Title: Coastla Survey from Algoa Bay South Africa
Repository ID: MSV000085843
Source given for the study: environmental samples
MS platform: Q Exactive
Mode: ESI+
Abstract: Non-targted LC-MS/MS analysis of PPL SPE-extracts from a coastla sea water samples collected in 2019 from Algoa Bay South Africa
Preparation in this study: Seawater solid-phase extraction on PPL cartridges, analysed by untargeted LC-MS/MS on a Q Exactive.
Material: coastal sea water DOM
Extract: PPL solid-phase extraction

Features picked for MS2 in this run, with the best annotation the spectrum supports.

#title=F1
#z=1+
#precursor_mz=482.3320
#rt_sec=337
482.3332 : 100% "precursor"
464.3226 : 2% "C23H46NO8+ loss of H2O"
447.1544 : 2%
429.1991 : 1%
410.3112 : 14% "C20H44NO7+ loss of C3H4O2"
294.2275 : 2% "C14H32NO5+ loss of C9H16O4"
262.1286 : 5% "C11H20NO6+"
244.1178 : 3% "C11H18NO5+"
236.1856 : 2% "C11H26NO4+"
218.1023 : 12% "C9H16NO5+"
190.1075 : 3% "C8H16NO4+"
178.1438 : 2% "C8H20NO3+"
160.1331 : 6% "C8H18NO2+"
160.0969 : 6% "C7H14NO3+"
145.0862 : 2% "C7H13O3+"
131.0704 : 9% "C6H11O3+"
120.1021 : 1% "C5H14NO2+"
117.0550 : 5% "C5H9O3+"
103.0758 : 3% "C5H11O2+"
102.0918 : 28% "C5H12NO+"
87.0445 : 2% "C4H7O2+"
84.0813 : 5% "C5H10N+"
Precursor ion composition C23H48NO9+; no structure assigned.

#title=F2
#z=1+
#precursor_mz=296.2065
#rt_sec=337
287.1437 : 17%
279.1804 : 27% "C13H27O6+ loss of NH3"
279.1228 : 3%
278.1404 : 4%
257.1331 : 9%
221.1377 : 3%
198.0217 : 3%
177.0908 : 3%
175.1328 : 8% "C9H19O3+ loss of C4H11NO3"
163.0964 : 9% "C7H15O4+ loss of C6H15NO2"
146.0811 : 3%
145.0859 : 100% "C7H13O3+ loss of C6H17NO3"
135.0804 : 3%
134.0600 : 3%
131.0703 : 13% "C6H11O3+ loss of C7H19NO3"
117.0912 : 38% "C6H13O2+ loss of C7H17NO4"
115.0756 : 3%
105.0549 : 9% "C4H9O3+ loss of C9H21NO3"
102.0553 : 5%
88.0762 : 10%
87.0446 : 11% "C4H7O2+"
86.0606 : 4%
Ion formula C13H30NO6+; adduct and structure open. Estimated probability 1.00.

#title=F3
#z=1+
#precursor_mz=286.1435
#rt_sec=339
286.1460 : 6% "precursor"
269.1380 : 10%
268.1103 : 6%
251.1635 : 5%
251.1272 : 16%
237.1120 : 3%
233.1532 : 6%
233.1174 : 6% "C14H17O3+ loss of C3H3N"
223.1327 : 7%
211.0752 : 100% "C14H11O2+ loss of C3H9NO"
209.1170 : 5% "C12H17O3+ loss of C5H3N"
208.0888 : 6%
205.1222 : 7% "C13H17O2+ loss of C4H3NO"
193.0648 : 10% "C14H9O+ loss of C3H11NO2"
191.1065 : 5% "C12H15O2+ loss of C5H5NO"
179.0854 : 16% "C14H11+ loss of C3H9NO3"
168.0575 : 5%
167.0495 : 5% "C12H7O+ loss of C5H13NO2"
163.1116 : 4%
133.0284 : 42% "C8H5O2+ loss of C9H15NO"
90.0918 : 6% "C4H12NO+ loss of C13H8O2"
76.0763 : 80% "C3H10NO+"
C17H20NO3+; most likely C17H19NO3 as [M+H]+. No structure assigned. Class: Benzene and substituted derivatives. Estimated probability 0.95.

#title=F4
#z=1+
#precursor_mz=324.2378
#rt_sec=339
307.2110 : 9% "C15H31O6+ loss of NH3"
307.1530 : 3%
289.1426 : 3%
279.1805 : 3%
175.1329 : 3%
173.1173 : 3%
145.0859 : 4% "C7H13O3+ loss of C8H21NO3"
133.0860 : 3%
132.0737 : 14%
131.0703 : 21% "C6H11O3+ loss of C9H23NO3"
117.0911 : 12% "C6H13O2+"
117.0795 : 2%
117.0548 : 9% "C5H9O3+"
116.0789 : 3%
115.0756 : 100% "C6H11O2+"
104.0790 : 2%
103.0757 : 4% "C5H11O2+"
99.0808 : 2%
97.0652 : 24% "C6H9O+"
87.0810 : 2%
87.0445 : 2%
75.0447 : 3%
C15H34NO6+; most likely C15H30O6 as [M+NH4]+. No structure assigned. Estimated probability 0.95.

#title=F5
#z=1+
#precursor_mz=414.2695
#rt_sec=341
397.2380 : 3%
379.1748 : 2%
379.1360 : 2%
361.1633 : 3%
333.1691 : 2%
205.1424 : 1%
191.1276 : 4%
175.0965 : 8% "C8H15O4+"
161.1171 : 2%
161.0810 : 4%
147.1015 : 6% "C7H15O3+"
145.0859 : 7% "C7H13O3+"
133.0859 : 16% "C6H13O3+"
131.0703 : 100% "C6H11O3+"
117.0912 : 3%
117.0548 : 75% "C5H9O3+"
115.0756 : 2%
103.0757 : 10% "C5H11O2+"
103.0394 : 2%
101.0601 : 3%
89.0602 : 23% "C4H9O2+"
87.0446 : 6% "C4H7O2+"
C18H40NO9+; most likely C18H36O9 as [M+NH4]+. No structure assigned. Estimated probability 0.97.
Possible structures for C18H36O9 [M+NH4]+ (probability): COC(=O)COCCOCCOCCOCCOCCOCCOC(C)C 0.19 | CCOCCOCCOCCOCCOCCOCCOCCC(=O)OC 0.08 | other 0.73

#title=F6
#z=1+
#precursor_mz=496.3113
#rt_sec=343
496.3118 : 100% "precursor"
478.3007 : 8% "C23H44NO9+ loss of H2O"
464.2531 : 1%
406.2795 : 1%
264.1436 : 1%
246.1345 : 1%
228.1235 : 2%
220.1181 : 2% "C9H18NO5+"
204.1232 : 3% "C9H18NO4+"
202.1074 : 3% "C9H16NO4+"
190.1076 : 2% "C8H16NO4+"
188.1282 : 1%
186.1125 : 5% "C9H16NO3+"
174.1125 : 2%
172.0968 : 4% "C8H14NO3+"
160.0968 : 49% "C7H14NO3+"
146.0811 : 7% "C6H12NO3+"
117.0549 : 14% "C5H9O3+"
116.0709 : 2% "C5H10NO2+"
112.0760 : 1%
100.0761 : 2%
86.0606 : 3% "C4H8NO+"
Ion formula C23H46NO10+; adduct and structure open. Estimated probability 0.98.

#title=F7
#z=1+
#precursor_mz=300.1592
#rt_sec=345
300.1589 : 6% "precursor"
283.1534 : 2%
265.1430 : 5%
265.1073 : 1%
247.1326 : 3%
237.1481 : 1%
223.1327 : 1%
219.1378 : 3%
211.0752 : 99% "C14H11O2+ loss of C4H11NO"
205.1223 : 2%
201.1278 : 1%
193.0648 : 10%
172.0449 : 2%
167.0853 : 3%
159.1167 : 1%
146.0922 : 1%
133.0284 : 43% "C8H5O2+ loss of C10H17NO"
90.0918 : 100% "C4H12NO+"
C18H22NO3+; most likely C18H21NO3 as [M+H]+. No structure assigned. Class: Benzene and substituted derivatives. Estimated probability 0.98.
Possible structures for C18H21NO3 [M+H]+ (probability): 2-[2-(dimethylamino)ethoxy]-2,2-diphenylacetic acid, CN(C)CCOC(C(=O)O)(c1ccccc1)c1ccccc1 (in silico) 0.07 | 2-[2-(dimethylamino)ethoxy-phenylmethyl]benzoic acid, CN(C)CCOC(c1ccccc1)c1ccccc1C(=O)O 0.06 | other 0.87

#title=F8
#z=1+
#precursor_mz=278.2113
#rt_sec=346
278.2117 : 100% "precursor"
260.2007 : 75% "C17H26NO+ loss of H2O"
260.1670 : 9%
260.1286 : 13%
260.0736 : 37%
246.1122 : 8%
232.1329 : 6%
218.1162 : 7%
215.1431 : 25% "C15H19O+ loss of C2H9NO"
194.1010 : 19%
193.0976 : 10%
186.1489 : 15% "C10H20NO2+ loss of C7H8"
181.1220 : 5% "C11H17O2+ loss of C6H11N"
177.0744 : 6%
176.0908 : 11%
175.0867 : 7%
173.0960 : 8%
159.0806 : 6%
147.0805 : 18% "C10H11O+ loss of C7H17NO"
121.1015 : 7% "C9H13+ loss of C8H15NO2"
121.0650 : 38% "C8H9O+ loss of C9H19NO"
91.0548 : 32% "C7H7+ loss of C10H21NO2"
Ion formula C17H28NO2+; adduct and structure open. Class: Phenol ethers. Estimated probability 1.00.
Possible structures for C17H27NO2 [M+H]+ (probability): Venlafaxine, COc1ccc(C(CN(C)C)C2(O)CCCCC2)cc1 0.35 | other 0.65

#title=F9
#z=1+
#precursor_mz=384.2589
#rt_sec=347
367.2314 : 3%
367.1752 : 2%
367.1354 : 1%
349.1632 : 5%
349.1261 : 2%
331.1526 : 3%
321.1681 : 2%
303.1581 : 3%
285.1475 : 2%
175.1326 : 2%
175.0965 : 8% "C8H15O4+"
161.0807 : 2%
145.0859 : 13% "C7H13O3+"
131.0703 : 72% "C6H11O3+"
117.0911 : 7% "C6H13O2+"
117.0548 : 100% "C5H9O3+"
115.0756 : 4%
103.0757 : 7% "C5H11O2+"
103.0393 : 23% "C4H7O3+"
101.0600 : 4%
89.0602 : 4%
87.0445 : 3%
C17H38NO8+; most likely C17H34O8 as [M+NH4]+. No structure assigned. Class: Carboxylic acids and derivatives. Estimated probability 0.98.

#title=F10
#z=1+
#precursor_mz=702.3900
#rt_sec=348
702.3904 : 100% "precursor"
630.3695 : 8% "C28H56NO14+ loss of C3H4O2"
496.2757 : 2%
480.2812 : 2%
438.2323 : 3%
436.2540 : 4% "C20H38NO9+"
394.2070 : 2%
392.2277 : 2%
380.1902 : 3%
366.2113 : 3%
336.1645 : 2%
308.1705 : 2%
190.1073 : 6% "C8H16NO4+"
172.0968 : 4% "C8H14NO3+"
158.0813 : 3%
146.0811 : 91% "C6H12NO3+"
132.0656 : 6% "C5H10NO3+"
131.0704 : 4% "C6H11O3+"
117.0549 : 4% "C5H9O3+"
103.0394 : 4% "C4H7O3+"
101.0601 : 16% "C5H9O2+"
86.0606 : 3%
Ion formula C31H60NO16+; adduct and structure open. Estimated probability 0.97.

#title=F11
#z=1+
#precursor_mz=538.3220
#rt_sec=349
538.3253 : 8% "precursor"
520.3117 : 100% "C25H46NO10+ loss of H2O"
330.1917 : 2%
272.1488 : 4%
230.1021 : 5% "C10H16NO5+"
214.1074 : 13% "C10H16NO4+"
212.0918 : 3%
188.0918 : 16% "C8H14NO4+"
186.0760 : 7% "C8H12NO4+"
172.0969 : 4%
170.0810 : 2%
138.0915 : 2%
124.0757 : 2%
115.0755 : 4% "C6H11O2+"
112.0759 : 4%
103.0393 : 3%
97.0651 : 4% "C6H9O+"
96.0812 : 2%
94.0657 : 4%
86.0606 : 3%
84.0813 : 3%
84.0450 : 2%
Ion formula probably C25H48NO11+. Estimated probability 0.77.

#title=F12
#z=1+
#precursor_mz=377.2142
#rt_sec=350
301.1617 : 2% "C11H21N6O4+ loss of C3H8O2"
283.1509 : 13% "C11H19N6O3+ loss of C3H10O3"
269.1351 : 11%
253.1404 : 4% "C9H21N2O6+ loss of C5H8N4"
239.1246 : 9% "C8H19N2O6+ loss of C6H10N4"
225.1091 : 1% "C7H17N2O6+ loss of C7H12N4"
207.0986 : 63%
177.0881 : 100% "C7H9N6+"
165.0886 : 1%
163.0725 : 37% "C6H7N6+"
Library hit: COCN(CO)c1nc(N(COC)COC)nc(N(COC)COC)n1; C14H28N6O6; [M+H]+. Regioisomers cannot be ruled out by MS2.

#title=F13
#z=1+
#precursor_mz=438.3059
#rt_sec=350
438.3061 : 100% "precursor"
421.1887 : 1%
420.2931 : 1%
403.1761 : 2%
385.1632 : 1%
375.1834 : 1%
366.2846 : 2% "C18H40NO6+ loss of C3H4O2"
357.1699 : 1%
269.1516 : 1%
236.1855 : 1% "C11H26NO4+"
218.1746 : 1%
178.1437 : 1% "C8H20NO3+"
160.1332 : 4% "C8H18NO2+"
145.0859 : 12% "C7H13O3+"
131.0703 : 2% "C6H11O3+"
120.1020 : 1% "C5H14NO2+"
116.1070 : 1%
102.0917 : 26% "C5H12NO+"
87.0446 : 7% "C4H7O2+"
86.0606 : 1%
85.0653 : 1% "C5H9O+"
84.0813 : 4% "C5H10N+"
Ion formula probably C21H44NO8+. Another ion of the same compound would help confirm this. Estimated probability 0.58.

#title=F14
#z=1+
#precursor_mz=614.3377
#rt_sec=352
614.3376 : 100% "precursor"
596.3265 : 2%
542.3169 : 7% "C24H48NO12+ loss of C3H4O2"
524.3065 : 2%
452.2431 : 2%
408.2224 : 6% "C18H34NO9+"
390.2120 : 2%
380.2296 : 2%
364.1952 : 2%
350.1806 : 5% "C15H28NO8+"
332.1707 : 2%
306.1544 : 7% "C13H24NO7+"
204.1231 : 4% "C9H18NO4+"
190.1070 : 2%
186.1124 : 5% "C9H16NO3+"
172.0967 : 4% "C8H14NO3+"
160.0968 : 84% "C7H14NO3+"
146.0811 : 7% "C6H12NO3+"
131.0705 : 2%
117.0548 : 19% "C5H9O3+"
87.0445 : 2%
86.0605 : 4% "C4H8NO+"
Ion formula probably C27H52NO14+. Estimated probability 0.64.

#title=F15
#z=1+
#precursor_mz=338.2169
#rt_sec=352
321.1966 : 2%
321.1342 : 2%
320.1542 : 1%
303.1588 : 2%
303.1226 : 2%
275.1273 : 1%
257.1525 : 1%
191.1276 : 3%
189.1120 : 5% "C9H17O4+ loss of C6H15NO3"
173.1176 : 2%
133.0859 : 1%
131.0703 : 100% "C6H11O3+"
129.0548 : 1%
117.0912 : 3%
117.0550 : 2%
115.0756 : 31% "C6H11O2+"
103.0757 : 11% "C5H11O2+"
97.0653 : 7% "C6H9O+"
87.0810 : 1%
87.0446 : 1%
85.0653 : 1%
75.0447 : 1%
C15H32NO7+; most likely C15H28O7 as [M+NH4]+. No structure assigned. Estimated probability 0.93.

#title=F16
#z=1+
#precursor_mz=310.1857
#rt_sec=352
293.1625 : 2%
293.1373 : 5%
292.1916 : 2%
292.1566 : 2%
275.1272 : 5%
257.1172 : 2%
247.1329 : 4%
233.1175 : 2%
229.1224 : 2%
221.1380 : 3%
203.1275 : 2%
189.1118 : 3%
163.0964 : 11% "C7H15O4+ loss of C6H13NO3"
157.0860 : 2%
145.0859 : 55% "C7H13O3+ loss of C6H15NO4"
131.0703 : 100% "C6H11O3+ loss of C7H17NO4"
105.0550 : 9% "C4H9O3+"
103.0757 : 17% "C5H11O2+"
99.0808 : 2%
87.0446 : 6% "C4H7O2+"
85.0653 : 2%
77.0603 : 2%
C13H28NO7+; most likely C13H24O7 as [M+NH4]+. No structure assigned. Estimated probability 0.98.

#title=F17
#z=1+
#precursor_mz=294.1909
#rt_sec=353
277.1667 : 2%
276.1602 : 1%
276.1260 : 1%
220.0966 : 1%
163.0965 : 2%
149.0959 : 2%
145.0858 : 100% "C7H13O3+ loss of C6H15NO3"
121.0650 : 1%
116.0708 : 1%
115.0755 : 60% "C6H11O2+ loss of C7H17NO4"
102.0553 : 2%
97.0652 : 15% "C6H9O+ loss of C7H19NO5"
87.0809 : 1%
87.0445 : 10% "C4H7O2+"
85.0653 : 1%
75.0447 : 1%
C13H28NO6+; most likely C13H24O6 as [M+NH4]+. No structure assigned. Estimated probability 0.96.

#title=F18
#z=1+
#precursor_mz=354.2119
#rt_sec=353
354.2072 : 2%
337.1654 : 2%
319.1539 : 5%
301.1432 : 2%
273.1485 : 2%
247.1532 : 2%
189.1121 : 4% "C9H17O4+ loss of C6H15NO4"
185.0522 : 2%
170.0269 : 5%
161.1172 : 3%
156.0655 : 2%
155.1065 : 2%
138.0549 : 4%
131.0703 : 100% "C6H11O3+"
126.0550 : 5%
117.0912 : 5% "C6H13O2+"
117.0548 : 16% "C5H9O3+"
115.0756 : 2%
110.0603 : 4%
103.0757 : 12% "C5H11O2+"
103.0393 : 4% "C4H7O3+"
87.0446 : 2%
C15H32NO8+; most likely C15H28O8 as [M+NH4]+. No structure assigned. Estimated probability 0.93.

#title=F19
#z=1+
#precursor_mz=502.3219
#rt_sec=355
205.1431 : 1%
191.1278 : 2%
177.1120 : 2%
175.0964 : 10% "C8H15O4+"
161.0808 : 6% "C7H13O4+"
147.1014 : 4% "C7H15O3+"
145.0861 : 2%
141.0908 : 1%
133.0859 : 13% "C6H13O3+"
131.0703 : 100% "C6H11O3+"
129.0911 : 1%
117.0909 : 2%
117.0548 : 72% "C5H9O3+"
115.0756 : 1%
103.0757 : 6% "C5H11O2+"
103.0393 : 3%
101.0601 : 2%
99.0445 : 1%
89.0602 : 21% "C4H9O2+"
87.0445 : 8% "C4H7O2+"
C22H48NO11+; most likely C22H44O11 as [M+NH4]+. No structure assigned. Estimated probability 0.99.
Possible structures for C22H44O11 [M+NH4]+ (probability): COC(=O)COCCOCCOCCOCCOCCOCCOCCOCCOC(C)C 0.23 | CCOCCOCCOCCOCCOCCOCCOCCOCCOCCC(=O)OC 0.18 | CCOC(=O)CCOCCOCCOCCOCCOCCOCCOCCOCCOC 0.09 | other 0.50

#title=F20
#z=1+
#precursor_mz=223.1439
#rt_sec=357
223.1444 : 100% "precursor"
205.1194 : 5%
178.1225 : 8% "C11H16NO+ loss of CH3NO"
177.1270 : 5%
177.0910 : 2% "C11H13O2+ loss of CH6N2"
163.1115 : 7% "C11H15O+ loss of CH4N2O"
163.0752 : 2% "C10H11O2+ loss of C2H8N2"
159.1167 : 3%
150.0912 : 9% "C9H12NO+ loss of C3H7NO"
149.0960 : 3% "C10H13O+ loss of C2H6N2O"
145.1011 : 3% "C11H13+ loss of CH6N2O2"
136.0756 : 10% "C8H10NO+ loss of C4H9NO"
135.1168 : 2% "C10H15+ loss of C2H4N2O2"
135.0804 : 2% "C9H11O+ loss of C3H8N2O"
126.0914 : 22% "C7H12NO+ loss of C5H7NO"
121.1013 : 3% "C9H13+ loss of C3H6N2O2"
119.0857 : 3% "C9H11+ loss of C3H8N2O2"
107.0858 : 4% "C8H11+ loss of C4H8N2O2"
98.0604 : 18% "C5H8NO+ loss of C7H11NO"
96.0448 : 8% "C5H6NO+ loss of C7H13NO"
93.0703 : 2% "C7H9+ loss of C5H10N2O2"
83.0861 : 8% "C6H11+ loss of C6H8N2O2"
Ion formula C12H19N2O2+; adduct and structure open. Estimated probability 0.98.
